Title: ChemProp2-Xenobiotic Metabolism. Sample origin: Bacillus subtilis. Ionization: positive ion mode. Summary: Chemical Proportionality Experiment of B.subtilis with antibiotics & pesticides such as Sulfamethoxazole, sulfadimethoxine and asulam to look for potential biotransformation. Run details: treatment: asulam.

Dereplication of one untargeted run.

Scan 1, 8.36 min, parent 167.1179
68.0501 16 C4H6N+ loss of C5H9NO
70.0660 25 C4H8N+ loss of C5H7NO
72.0812 6 C4H10N+ loss of C5H5NO
79.0547 7 C6H7+ loss of C3H8N2O
82.0655 10 C5H8N+ loss of C4H7NO
84.0813 42 C5H10N+ loss of C4H5NO
107.0860 8 C8H11+ loss of CH4N2O
112.1116 6 C7H14N+ loss of C2HNO
125.0710 24 C6H9N2O+ loss of C3H6
125.0823 24
139.0757 7
139.0868 23 C7H11N2O+ loss of C2H4
139.1230 60 C8H15N2+ loss of CO
167.1182 100 precursor
ID: Ion formula C9H15N2O+; adduct and structure open.

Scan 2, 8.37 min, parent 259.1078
86.0606 17 C4H8NO+
146.0601 100 C9H8NO+
174.0548 3
213.1022 22 C13H13N2O+ loss of CH2O2
241.0972 38 C14H13N2O2+ loss of H2O
259.1078 10 precursor
ID: Ion formula C14H15N2O3+; adduct and structure open.
Possible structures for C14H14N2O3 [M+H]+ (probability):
  O=C1C(=Cc2ccccc2)NC(=O)C2(O)CCCN12 0.15
  O=C1CCCN1C(=O)Cc1c[nH]c2ccc(O)cc12 (in silico) 0.05
  other 0.80

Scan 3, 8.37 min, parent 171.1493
55.0550 10 C4H7+
69.0705 9 C5H9+
72.0450 95 C3H6NO+ loss of C6H13N
72.0814 7 C4H10N+ loss of C5H9NO
75.0558 3
83.0862 27 C6H11+ loss of C3H8N2O
86.0968 8 C5H12N+ loss of C4H7NO
89.0715 100 C3H9N2O+ loss of C6H10
97.0653 4
98.0969 3
114.0914 2
126.0915 5 C7H12NO+ loss of C2H7N
147.9687 3
171.1493 97 precursor
ID: C9H19N2O+; most likely C9H18N2O as [M+H]+. No structure assigned.
Possible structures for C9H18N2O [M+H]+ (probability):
  3-Cyclohexyl-1,1-dimethylurea, CN(C)C(=O)NC1CCCCC1 0.19
  other 0.81

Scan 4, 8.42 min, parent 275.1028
86.0604 20 C4H8NO+
162.0551 100 C9H8NO2+
229.0964 22
257.0917 33 C14H13N2O3+ loss of H2O
275.1017 8 precursor
ID: C14H15N2O4+; most likely C14H14N2O4 as [M+H]+. No structure assigned.
Possible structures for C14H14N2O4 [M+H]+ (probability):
  4-[(4-oxo-1H-quinoline-2-carbonyl)amino]butanoic acid, O=C(O)CCCNC(=O)c1cc(=O)c2ccccc2[nH]1 0.13
  O=C1NC(=Cc2ccc(O)cc2)C(=O)N2CC(O)CC12 (in silico) 0.04
  other 0.83

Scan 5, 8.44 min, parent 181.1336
68.0502 12 C4H6N+
70.0659 9 C4H8N+
79.0548 6 C6H7+
81.0578 5
86.0606 15 C4H8NO+ loss of C6H9N
86.0968 5 C5H12N+ loss of C5H5NO
96.0813 54 C6H10N+ loss of C4H7NO
98.0970 16 C6H12N+ loss of C4H5NO
125.0709 13 C6H9N2O+ loss of C4H8
139.1230 5 C8H15N2+ loss of C2H2O
153.1030 8 C8H13N2O+ loss of C2H4
153.1387 36 C9H17N2+ loss of CO
164.1074 6 C10H14NO+ loss of NH3
181.1337 100 precursor
ID: Ion formula C10H17N2O+; adduct and structure open.

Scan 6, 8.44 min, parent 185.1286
55.0548 6 C4H7+
69.0704 12 C5H9+
72.0451 13 C3H6NO+
72.0815 21 C4H10N+
72.9376 19
86.0970 100 C5H12N+ loss of C4H5NO2
112.1125 17 C7H14N+ loss of C2H3NO2
113.9640 24
114.0917 13 C6H12NO+ loss of C3H5NO
130.0503 5
131.9741 22
140.1071 26 C8H14NO+ loss of CH3NO
157.1347 8 C8H17N2O+ loss of CO
185.1290 26 precursor
ID: Ion formula C9H17N2O2+; adduct and structure open.
Possible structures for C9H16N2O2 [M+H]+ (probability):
  3-[(2S)-Butan-2-yl]-6-methylpiperazine-2,5-dione, CCC(C)C1NC(=O)C(C)NC1=O 0.07
  3-methyl-6-(2-methylpropyl)piperazine-2,5-dione, CC(C)CC1NC(=O)C(C)NC1=O 0.06
  other 0.87

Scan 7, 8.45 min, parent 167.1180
68.0500 21 C4H6N+ loss of C5H9NO
70.0659 32 C4H8N+ loss of C5H7NO
72.0811 7 C4H10N+ loss of C5H5NO
79.0548 9 C6H7+ loss of C3H8N2O
82.0658 18 C5H8N+ loss of C4H7NO
84.0815 37 C5H10N+ loss of C4H5NO
125.0617 6
125.0712 27 C6H9N2O+ loss of C3H6
125.0824 28
139.0761 5
139.0869 21 C7H11N2O+ loss of C2H4
139.1230 62 C8H15N2+ loss of CO
150.0919 11 C9H12NO+ loss of NH3
167.1183 100 precursor
ID: Ion formula C9H15N2O+; adduct and structure open.

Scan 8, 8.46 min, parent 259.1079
86.0606 18 C4H8NO+
146.0601 100 C9H8NO+
213.1024 20 C13H13N2O+ loss of CH2O2
241.0973 40 C14H13N2O2+ loss of H2O
259.1078 11 precursor
ID: Ion formula C14H15N2O3+; adduct and structure open.
Possible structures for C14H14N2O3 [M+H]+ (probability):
  O=C1C(=Cc2ccccc2)NC(=O)C2(O)CCCN12 0.15
  O=C1CCCN1C(=O)Cc1c[nH]c2ccc(O)cc12 (in silico) 0.05
  other 0.80
